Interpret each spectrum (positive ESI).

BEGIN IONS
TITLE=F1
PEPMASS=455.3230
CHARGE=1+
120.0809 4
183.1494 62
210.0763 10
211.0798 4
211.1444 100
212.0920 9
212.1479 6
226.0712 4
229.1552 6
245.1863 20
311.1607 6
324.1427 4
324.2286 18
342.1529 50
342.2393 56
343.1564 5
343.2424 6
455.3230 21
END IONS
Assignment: Ion C23H43N4O5+, likely [M+H]+ of C23H42N4O5; structure open. Confidence 1.00. tR 217 s.
Peak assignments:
  183.1494 C10H19N2O+
  210.0763 C10H12NO4+
  211.1444 C11H19N2O2+
  212.0920 C10H14NO4+
  226.0712 C10H12NO5+
  229.1552 C11H21N2O3+
  245.1863 C12H25N2O3+
  311.1607 C15H23N2O5+
  324.2286 C17H30N3O3+
  342.2393 C17H32N3O4+
  455.3230 C23H43N4O5+ (precursor)

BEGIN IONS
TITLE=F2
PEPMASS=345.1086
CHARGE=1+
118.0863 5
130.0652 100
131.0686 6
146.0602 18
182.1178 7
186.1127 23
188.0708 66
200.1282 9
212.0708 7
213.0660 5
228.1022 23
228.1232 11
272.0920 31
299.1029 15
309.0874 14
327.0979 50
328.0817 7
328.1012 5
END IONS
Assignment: Ion C17H17N2O6+, likely [M+H]+ of C17H16N2O6; structure open. Confidence 0.95. tR 219 s.
Peak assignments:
  130.0652 C9H8N+
  146.0602 C9H8NO+
  188.0708 C11H10NO2+
  212.0708 C13H10NO2+
  213.0660 C12H9N2O2+
  228.1022 C14H14NO2+
  272.0920 C15H14NO4+
  299.1029 C16H15N2O4+
  309.0874 C17H13N2O4+
  327.0979 C17H15N2O5+
  328.0817 C17H14NO6+

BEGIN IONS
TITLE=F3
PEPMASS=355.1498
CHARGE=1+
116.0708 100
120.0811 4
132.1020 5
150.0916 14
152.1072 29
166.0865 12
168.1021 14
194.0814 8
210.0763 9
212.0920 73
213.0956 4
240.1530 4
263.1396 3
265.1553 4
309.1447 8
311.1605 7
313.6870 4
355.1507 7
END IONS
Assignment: Ion C16H23N2O7+, likely [M+H]+ of C16H22N2O7; structure open. Likely class: Carboxylic acids and derivatives. Confidence 0.98. tR 209 s.
Peak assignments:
  116.0708 C5H10NO2+
  132.1020 C6H14NO2+
  150.0916 C9H12NO+
  152.1072 C9H14NO+
  166.0865 C9H12NO2+
  168.1021 C9H14NO2+
  194.0814 C10H12NO3+
  210.0763 C10H12NO4+
  212.0920 C10H14NO4+
  309.1447 C15H21N2O5+
  311.1605 C15H23N2O5+
  355.1507 C16H23N2O7+ (precursor)

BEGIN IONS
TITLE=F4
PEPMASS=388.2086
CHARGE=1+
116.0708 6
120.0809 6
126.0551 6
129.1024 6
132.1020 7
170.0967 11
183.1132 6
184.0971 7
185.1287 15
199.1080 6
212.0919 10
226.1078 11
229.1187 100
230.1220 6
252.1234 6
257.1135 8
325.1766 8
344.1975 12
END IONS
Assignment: Ion C17H30N3O7+, likely [M+H]+ of C17H29N3O7; structure open. Confidence 0.93. tR 199 s.
Peak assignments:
  116.0708 C5H10NO2+
  126.0551 C6H8NO2+
  132.1020 C6H14NO2+
  170.0967 C12H12N+
  183.1132 C9H15N2O2+
  184.0971 C9H14NO3+
  185.1287 C9H17N2O2+
  199.1080 C9H15N2O3+
  212.0919 C10H14NO4+
  226.1078 C11H16NO4+
  229.1187 C10H17N2O4+
  252.1234 C13H18NO4+
  257.1135 C11H17N2O5+
  325.1766 C16H25N2O5+

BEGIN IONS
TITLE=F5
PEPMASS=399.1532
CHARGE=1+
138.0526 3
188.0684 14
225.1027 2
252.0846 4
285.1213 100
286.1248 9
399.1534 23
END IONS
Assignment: Ion C19H24N2NaO6+, likely [M+Na]+ of C19H24N2O6; structure open. Confidence 0.98. tR 215 s.
Peak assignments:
  188.0684 C9H11NNaO2+
  252.0846 C10H15NNaO5+
  285.1213 C14H18N2NaO3+
  399.1534 C19H24N2NaO6+ (precursor)

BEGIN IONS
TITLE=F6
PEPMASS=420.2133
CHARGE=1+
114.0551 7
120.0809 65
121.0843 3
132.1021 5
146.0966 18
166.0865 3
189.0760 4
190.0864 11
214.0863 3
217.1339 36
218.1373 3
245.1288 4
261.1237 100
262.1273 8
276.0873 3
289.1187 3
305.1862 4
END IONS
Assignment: Ion C21H30N3O6+, likely [M+H]+ of C21H29N3O6; structure open. Confidence 0.89. tR 204 s.
Peak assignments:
  114.0551 C5H8NO2+
  132.1021 C6H14NO2+
  146.0966 C10H12N+
  189.0760 C8H13O5+
  190.0864 C11H12NO2+
  217.1339 C13H17N2O+
  245.1288 C14H17N2O2+
  261.1237 C14H17N2O3+

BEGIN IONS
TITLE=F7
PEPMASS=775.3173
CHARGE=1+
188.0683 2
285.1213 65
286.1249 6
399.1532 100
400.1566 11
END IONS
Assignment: Ion formula C38H48N4NaO12+; adduct and structure open. Likely class: Carboxylic acids and derivatives. Confidence 0.98. tR 218 s.
Peak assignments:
  285.1213 C14H18N2NaO3+
  399.1532 C19H24N2NaO6+

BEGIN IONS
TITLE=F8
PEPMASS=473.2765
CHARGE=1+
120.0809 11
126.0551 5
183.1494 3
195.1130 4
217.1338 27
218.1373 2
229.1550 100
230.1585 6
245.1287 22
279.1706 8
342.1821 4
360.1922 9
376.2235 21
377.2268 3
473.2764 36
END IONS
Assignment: Ion C25H37N4O5+, likely [M+H]+ of C25H36N4O5; structure open. Likely class: Polypeptides. Confidence 0.98. tR 199 s.
Peak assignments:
  126.0551 C6H8NO2+
  195.1130 C10H15N2O2+
  217.1338 C13H17N2O+
  229.1550 C11H21N2O3+
  245.1287 C14H17N2O2+
  279.1706 C15H23N2O3+
  342.1821 C19H24N3O3+
  360.1922 C19H26N3O4+
  376.2235 C20H30N3O4+
  473.2764 C25H37N4O5+ (precursor)
Chance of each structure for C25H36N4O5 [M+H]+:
  CCC(C)C(NC(=O)C1CCCN1C(=O)C(Cc1ccccc1)NC(=O)C1CCCN1)C(=O)O (in silico), p=0.19
  CC(C)CC(NC(=O)C1CCCN1C(=O)C(Cc1ccccc1)NC(=O)C1CCCN1)C(=O)O (in silico), p=0.03
  something else, p=0.78

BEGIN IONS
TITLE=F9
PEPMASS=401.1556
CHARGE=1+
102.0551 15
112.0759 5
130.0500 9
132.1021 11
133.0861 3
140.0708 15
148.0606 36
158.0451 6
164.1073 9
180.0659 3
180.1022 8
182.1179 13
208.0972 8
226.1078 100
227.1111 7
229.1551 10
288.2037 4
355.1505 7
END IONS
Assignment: Ion C17H25N2O9+, likely [M+H]+ of C17H24N2O9; structure open. Confidence 0.86. tR 206 s.
Peak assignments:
  102.0551 C4H8NO2+
  112.0759 C6H10NO+
  130.0500 C5H8NO3+
  132.1021 C6H14NO2+
  140.0708 C7H10NO2+
  148.0606 C5H10NO4+
  158.0451 C6H8NO4+
  164.1073 C10H14NO+
  180.1022 C10H14NO2+
  182.1179 C10H16NO2+
  208.0972 C11H14NO3+
  226.1078 C11H16NO4+
  229.1551 C11H21N2O3+
  355.1505 C16H23N2O7+

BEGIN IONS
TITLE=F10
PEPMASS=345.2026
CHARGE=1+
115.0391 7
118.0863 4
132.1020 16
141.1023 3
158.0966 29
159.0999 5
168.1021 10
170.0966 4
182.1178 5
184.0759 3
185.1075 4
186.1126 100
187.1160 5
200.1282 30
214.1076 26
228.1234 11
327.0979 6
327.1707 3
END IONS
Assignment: Ion C16H29N2O6+, likely [M+H]+ of C16H28N2O6; structure open. Likely class: Carboxylic acids and derivatives. Confidence 0.99. tR 208 s.
Peak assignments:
  115.0391 C5H7O3+
  118.0863 C5H12NO2+
  132.1020 C6H14NO2+
  158.0966 C11H12N+
  168.1021 C9H14NO2+
  170.0966 C12H12N+
  182.1178 C10H16NO2+
  185.1075 C12H13N2+
  186.1126 C9H16NO3+
  200.1282 C10H18NO3+
  214.1076 C10H16NO4+
  228.1234 C11H18NO4+

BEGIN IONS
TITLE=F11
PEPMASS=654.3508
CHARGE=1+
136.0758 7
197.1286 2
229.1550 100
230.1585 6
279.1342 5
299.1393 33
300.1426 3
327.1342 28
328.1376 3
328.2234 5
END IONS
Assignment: Ion formula C34H48N5O8+; adduct and structure open. Likely class: Carboxylic acids and derivatives. Confidence 0.98. tR 204 s.
Peak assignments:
  136.0758 C8H10NO+
  229.1550 C11H21N2O3+
  279.1342 C14H19N2O4+
  299.1393 C17H19N2O3+
  327.1342 C18H19N2O4+
  328.2234 C16H30N3O4+

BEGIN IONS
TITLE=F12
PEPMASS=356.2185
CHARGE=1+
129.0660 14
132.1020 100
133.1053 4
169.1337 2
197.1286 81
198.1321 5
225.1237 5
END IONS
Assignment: Ion C17H30N3O5+, likely [M+H]+ of C17H29N3O5; structure open. Confidence 0.91. tR 198 s.
Peak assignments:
  129.0660 C5H9N2O2+
  132.1020 C6H14NO2+
  197.1286 C10H17N2O2+
  225.1237 C11H17N2O3+

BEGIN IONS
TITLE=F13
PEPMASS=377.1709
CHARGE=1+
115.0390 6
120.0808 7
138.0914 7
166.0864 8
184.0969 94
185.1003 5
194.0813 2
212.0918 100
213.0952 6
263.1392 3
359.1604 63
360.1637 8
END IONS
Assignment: Ion C19H25N2O6+, likely [M+H]+ of C19H24N2O6; structure open. Likely class: Carboxylic acids and derivatives. Confidence 1.00. tR 218 s.
Peak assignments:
  115.0390 C5H7O3+
  138.0914 C8H12NO+
  166.0864 C9H12NO2+
  184.0969 C9H14NO3+
  212.0918 C10H14NO4+
  359.1604 C19H23N2O5+
Chance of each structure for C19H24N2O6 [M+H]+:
  O=C(O)CCCC(=O)N1CCCC1C(=O)NC(Cc1ccccc1)C(=O)O (in silico), p=0.16
  something else, p=0.84

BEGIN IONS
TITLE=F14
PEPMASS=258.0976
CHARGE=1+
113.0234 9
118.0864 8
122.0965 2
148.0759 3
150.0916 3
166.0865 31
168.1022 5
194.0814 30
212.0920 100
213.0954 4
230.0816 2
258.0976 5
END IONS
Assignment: Ion C11H16NO6+, likely [M+H]+ of C11H15NO6; structure open. Likely class: Carboxylic acids and derivatives. Confidence 0.94. tR 211 s.
Peak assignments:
  113.0234 C5H5O3+
  118.0864 C5H12NO2+
  166.0865 C9H12NO2+
  168.1022 C9H14NO2+
  194.0814 C10H12NO3+
  212.0920 C10H14NO4+
  258.0976 C11H16NO6+ (precursor)

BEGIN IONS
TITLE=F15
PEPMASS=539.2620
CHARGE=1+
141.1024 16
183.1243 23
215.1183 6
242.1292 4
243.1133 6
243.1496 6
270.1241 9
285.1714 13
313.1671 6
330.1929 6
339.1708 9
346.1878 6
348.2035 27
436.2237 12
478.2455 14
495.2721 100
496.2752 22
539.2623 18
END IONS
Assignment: Ion C27H35N6O6+, likely [M+H]+ of C27H34N6O6; structure open. Likely class: Carboxylic acids and derivatives. Confidence 0.95. tR 212 s.
Peak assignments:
  141.1024 C7H13N2O+
  183.1243 C8H15N4O+
  215.1183 C13H15N2O+
  242.1292 C14H16N3O+
  243.1133 C14H15N2O2+
  243.1496 C15H19N2O+
  270.1241 C15H16N3O2+
  285.1714 C16H21N4O+
  313.1671 C17H21N4O2+
  330.1929 C17H24N5O2+
  339.1708 C20H23N2O3+
  346.1878 C17H24N5O3+
  348.2035 C17H26N5O3+
  436.2237 C25H30N3O4+
  478.2455 C26H32N5O4+
  495.2721 C26H35N6O4+
  539.2623 C27H35N6O6+ (precursor)

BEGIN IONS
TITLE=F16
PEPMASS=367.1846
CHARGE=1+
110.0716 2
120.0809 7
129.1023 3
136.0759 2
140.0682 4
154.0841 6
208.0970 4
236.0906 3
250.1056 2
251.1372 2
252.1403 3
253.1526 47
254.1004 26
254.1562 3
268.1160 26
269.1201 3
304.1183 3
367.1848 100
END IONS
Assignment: Ion C16H28N2NaO6+, likely [M+Na]+ of C16H28N2O6; structure open. Likely class: Carboxylic acids and derivatives. Confidence 0.97. tR 202 s.
Peak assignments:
  136.0759 C8H10NO+
  140.0682 C5H11NNaO2+
  154.0841 C6H13NNaO2+
  208.0970 C11H14NO3+
  250.1056 C11H17NNaO4+
  251.1372 C11H20N2NaO3+
  253.1526 C11H22N2NaO3+
  254.1004 C10H17NNaO5+
  268.1160 C11H19NNaO5+
  367.1848 C16H28N2NaO6+ (precursor)
Chance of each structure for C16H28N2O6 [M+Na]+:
  CC(C)CC(NC(=O)CCCC(=O)O)C(=O)NC(C(=O)O)C(C)C (in silico), p=0.07
  CC(C)CC(NC(=O)C(NC(=O)CCCC(=O)O)C(C)C)C(=O)O (in silico), p=0.03
  something else, p=0.90

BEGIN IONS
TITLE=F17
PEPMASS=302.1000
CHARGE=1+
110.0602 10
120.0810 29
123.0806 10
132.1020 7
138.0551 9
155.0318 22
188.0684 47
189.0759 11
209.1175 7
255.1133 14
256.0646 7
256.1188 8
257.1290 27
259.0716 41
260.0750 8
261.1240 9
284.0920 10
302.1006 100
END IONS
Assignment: Ion C14H17NNaO5+, likely [M+Na]+ of C14H17NO5; structure open. Likely class: Carboxylic acids and derivatives. Confidence 0.98. tR 201 s.
Peak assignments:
  110.0602 C6H8NO+
  123.0806 C8H11O+
  132.1020 C6H14NO2+
  138.0551 C7H8NO2+
  155.0318 C5H8NaO4+
  188.0684 C9H11NNaO2+
  189.0759 C8H13O5+
  209.1175 C12H17O3+
  302.1006 C14H17NNaO5+ (precursor)

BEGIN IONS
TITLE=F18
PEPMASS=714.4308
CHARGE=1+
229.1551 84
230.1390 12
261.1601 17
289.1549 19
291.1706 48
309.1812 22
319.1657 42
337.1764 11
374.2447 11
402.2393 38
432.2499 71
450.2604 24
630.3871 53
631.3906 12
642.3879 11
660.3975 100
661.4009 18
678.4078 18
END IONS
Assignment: Not annotated. tR 220 s.

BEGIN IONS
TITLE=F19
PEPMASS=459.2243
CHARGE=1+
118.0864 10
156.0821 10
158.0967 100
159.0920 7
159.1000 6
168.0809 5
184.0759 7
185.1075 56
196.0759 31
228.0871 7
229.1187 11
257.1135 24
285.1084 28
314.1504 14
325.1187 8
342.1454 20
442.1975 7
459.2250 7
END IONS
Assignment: Ion C23H31N4O6+, likely [M+H]+ of C23H30N4O6; structure open. Likely class: Carboxylic acids and derivatives. Confidence 0.98. tR 197 s.
Peak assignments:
  118.0864 C5H12NO2+
  158.0967 C11H12N+
  159.0920 C10H11N2+
  168.0809 C12H10N+
  184.0759 C12H10NO+
  185.1075 C12H13N2+
  196.0759 C13H10NO+
  228.0871 C10H14NO5+
  229.1187 C10H17N2O4+
  257.1135 C11H17N2O5+
  285.1084 C12H17N2O6+
  314.1504 C17H20N3O3+
  325.1187 C18H17N2O4+
  342.1454 C18H20N3O4+
  442.1975 C23H28N3O6+
  459.2250 C23H31N4O6+ (precursor)

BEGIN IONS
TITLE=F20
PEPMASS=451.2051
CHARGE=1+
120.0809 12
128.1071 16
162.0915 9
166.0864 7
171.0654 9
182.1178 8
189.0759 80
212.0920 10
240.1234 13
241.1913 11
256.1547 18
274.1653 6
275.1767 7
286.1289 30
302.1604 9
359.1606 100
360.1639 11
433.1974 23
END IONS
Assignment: Ion C22H31N2O8+, likely [M+H]+ of C22H30N2O8; structure open. Likely class: Carboxylic acids and derivatives. Confidence 0.97. tR 217 s.
Peak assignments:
  128.1071 C7H14NO+
  162.0915 C10H12NO+
  166.0864 C9H12NO2+
  171.0654 C8H11O4+
  182.1178 C10H16NO2+
  189.0759 C8H13O5+
  212.0920 C10H14NO4+
  240.1234 C12H18NO4+
  241.1913 C13H25N2O2+
  256.1547 C13H22NO4+
  274.1653 C13H24NO5+
  275.1767 C16H23N2O2+
  286.1289 C13H20NO6+
  302.1604 C14H24NO6+
  359.1606 C19H23N2O5+
  433.1974 C22H29N2O7+

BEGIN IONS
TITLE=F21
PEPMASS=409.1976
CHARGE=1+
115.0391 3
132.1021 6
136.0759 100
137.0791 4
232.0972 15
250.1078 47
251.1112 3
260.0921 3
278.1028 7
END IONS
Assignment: Ion C20H29N2O7+, likely [M+H]+ of C20H28N2O7; structure open. Likely class: Carboxylic acids and derivatives. Confidence 0.99. tR 207 s.
Peak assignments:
  132.1021 C6H14NO2+
  136.0759 C8H10NO+
  232.0972 C13H14NO3+
  250.1078 C13H16NO4+
  278.1028 C14H16NO5+

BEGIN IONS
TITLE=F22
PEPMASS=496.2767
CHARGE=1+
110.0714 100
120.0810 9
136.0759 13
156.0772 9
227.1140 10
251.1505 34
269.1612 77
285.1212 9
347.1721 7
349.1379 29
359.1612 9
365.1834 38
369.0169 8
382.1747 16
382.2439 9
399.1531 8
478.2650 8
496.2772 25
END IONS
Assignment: Ion C23H38N5O7+, likely [M+H]+ of C23H37N5O7; structure open. Likely class: Carboxylic acids and derivatives. Confidence 0.95. tR 220 s.
Peak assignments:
  110.0714 C5H8N3+
  136.0759 C8H10NO+
  156.0772 C6H10N3O2+
  227.1140 C9H15N4O3+
  251.1505 C12H19N4O2+
  269.1612 C12H21N4O3+
  347.1721 C17H23N4O4+
  349.1379 C15H19N5O5+•
  382.1747 C18H26N2O7+•
  382.2439 C18H32N5O4+
  478.2650 C23H36N5O6+
  496.2772 C23H38N5O7+ (precursor)

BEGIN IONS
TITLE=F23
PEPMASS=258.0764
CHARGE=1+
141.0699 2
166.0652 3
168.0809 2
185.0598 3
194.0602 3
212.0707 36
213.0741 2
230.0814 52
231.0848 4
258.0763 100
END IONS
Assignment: Ion C14H12NO4+, likely [M+H]+ of C14H11NO4; structure open. Confidence 1.00. tR 198 s.
Peak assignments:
  166.0652 C12H8N+
  185.0598 C12H9O2+
  194.0602 C13H8NO+
  212.0707 C13H10NO2+
  230.0814 C13H12NO3+
  258.0763 C14H12NO4+ (precursor)

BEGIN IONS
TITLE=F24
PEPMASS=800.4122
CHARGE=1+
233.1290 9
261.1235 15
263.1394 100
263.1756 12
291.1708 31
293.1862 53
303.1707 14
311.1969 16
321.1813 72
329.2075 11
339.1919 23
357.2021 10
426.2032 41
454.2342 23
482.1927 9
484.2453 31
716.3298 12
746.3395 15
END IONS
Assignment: No annotation. tR 218 s.

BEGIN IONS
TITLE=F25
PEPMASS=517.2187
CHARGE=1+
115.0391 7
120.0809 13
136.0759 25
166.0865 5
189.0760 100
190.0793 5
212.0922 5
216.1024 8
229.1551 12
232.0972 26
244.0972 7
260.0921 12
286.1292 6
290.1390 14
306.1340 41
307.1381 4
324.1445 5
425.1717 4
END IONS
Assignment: Ion C26H33N2O9+, likely [M+H]+ of C26H32N2O9; structure open. Likely class: Carboxylic acids and derivatives. Confidence 0.98. tR 214 s.
Peak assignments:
  115.0391 C5H7O3+
  136.0759 C8H10NO+
  166.0865 C9H12NO2+
  189.0760 C8H13O5+
  212.0922 C10H14NO4+
  216.1024 C13H14NO2+
  229.1551 C11H21N2O3+
  232.0972 C13H14NO3+
  244.0972 C14H14NO3+
  260.0921 C14H14NO4+
  286.1292 C13H20NO6+
  290.1390 C16H20NO4+
  306.1340 C16H20NO5+
  324.1445 C16H22NO6+
  425.1717 C23H25N2O6+

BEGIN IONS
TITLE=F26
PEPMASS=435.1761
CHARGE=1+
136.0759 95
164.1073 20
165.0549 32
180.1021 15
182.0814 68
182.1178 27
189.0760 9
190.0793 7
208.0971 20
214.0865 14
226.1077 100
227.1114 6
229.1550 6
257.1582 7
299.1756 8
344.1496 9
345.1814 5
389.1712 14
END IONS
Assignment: Ion C21H27N2O8+, likely [M+H]+ of C21H26N2O8; structure open. Likely class: Carboxylic acids and derivatives. Confidence 0.91. tR 218 s.
Peak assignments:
  136.0759 C8H10NO+
  164.1073 C10H14NO+
  165.0549 C9H9O3+
  180.1021 C10H14NO2+
  182.0814 C9H12NO3+
  182.1178 C10H16NO2+
  189.0760 C8H13O5+
  208.0971 C11H14NO3+
  214.0865 C13H12NO2+
  226.1077 C11H16NO4+
  229.1550 C11H21N2O3+
  299.1756 C18H23N2O2+
  344.1496 C19H22NO5+
  345.1814 C19H25N2O4+
  389.1712 C20H25N2O6+

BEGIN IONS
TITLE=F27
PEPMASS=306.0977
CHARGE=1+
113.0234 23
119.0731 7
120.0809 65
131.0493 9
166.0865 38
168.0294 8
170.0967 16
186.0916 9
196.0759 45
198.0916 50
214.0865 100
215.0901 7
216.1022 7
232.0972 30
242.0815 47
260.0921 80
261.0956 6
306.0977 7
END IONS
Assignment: Ion C15H16NO6+, likely [M+H]+ of C15H15NO6; structure open. Likely class: Carboxylic acids and derivatives. Confidence 0.92. tR 207 s.
Peak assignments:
  113.0234 C5H5O3+
  131.0493 C9H7O+
  166.0865 C9H12NO2+
  168.0294 C7H6NO4+
  170.0967 C12H12N+
  186.0916 C12H12NO+
  196.0759 C13H10NO+
  198.0916 C13H12NO+
  214.0865 C13H12NO2+
  216.1022 C13H14NO2+
  232.0972 C13H14NO3+
  242.0815 C14H12NO3+
  260.0921 C14H14NO4+
  306.0977 C15H16NO6+ (precursor)

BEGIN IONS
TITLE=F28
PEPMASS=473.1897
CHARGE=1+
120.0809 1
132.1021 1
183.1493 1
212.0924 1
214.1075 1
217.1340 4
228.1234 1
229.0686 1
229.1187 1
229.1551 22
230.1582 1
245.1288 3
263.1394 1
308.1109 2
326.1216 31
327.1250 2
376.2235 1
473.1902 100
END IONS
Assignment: Ion C22H30N2NaO8+, likely [M+Na]+ of C22H30N2O8; structure open. Likely class: Carboxylic acids and derivatives. This ion alone may not settle the call. Confidence 0.90. tR 210 s.
Peak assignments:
  217.1340 C13H17N2O+
  229.1551 C11H21N2O3+
  245.1288 C14H17N2O2+
  308.1109 C13H19NNaO6+
  326.1216 C13H21NNaO7+
  473.1902 C22H30N2NaO8+ (precursor)

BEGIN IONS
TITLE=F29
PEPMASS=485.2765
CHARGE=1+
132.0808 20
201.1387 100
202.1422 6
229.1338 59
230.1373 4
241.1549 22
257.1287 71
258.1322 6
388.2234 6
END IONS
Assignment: Ion C26H37N4O5+, likely [M+H]+ of C26H36N4O5; structure open. Likely class: Carboxylic acids and derivatives. Confidence 0.95. tR 219 s.
Peak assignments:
  132.0808 C9H10N+
  201.1387 C13H17N2+
  229.1338 C14H17N2O+
  241.1549 C12H21N2O3+
  257.1287 C15H17N2O2+
  388.2234 C21H30N3O4+

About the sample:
Species: Methylibium sp. YR605
Instrument: Q Exactive
Preparation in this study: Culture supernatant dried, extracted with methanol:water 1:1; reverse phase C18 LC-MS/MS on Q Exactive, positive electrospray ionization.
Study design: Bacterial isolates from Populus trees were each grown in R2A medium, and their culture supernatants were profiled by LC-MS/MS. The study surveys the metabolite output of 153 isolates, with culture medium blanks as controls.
Material: culture supernatant
Strain: Methylibium sp. YR605
Extract: methanol-water (1:1)
Medium: R2A
Method: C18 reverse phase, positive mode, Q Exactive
Study: Populus trees 153 microbial isolates
Tags: Populus tree, Plant-microbiome
Accession: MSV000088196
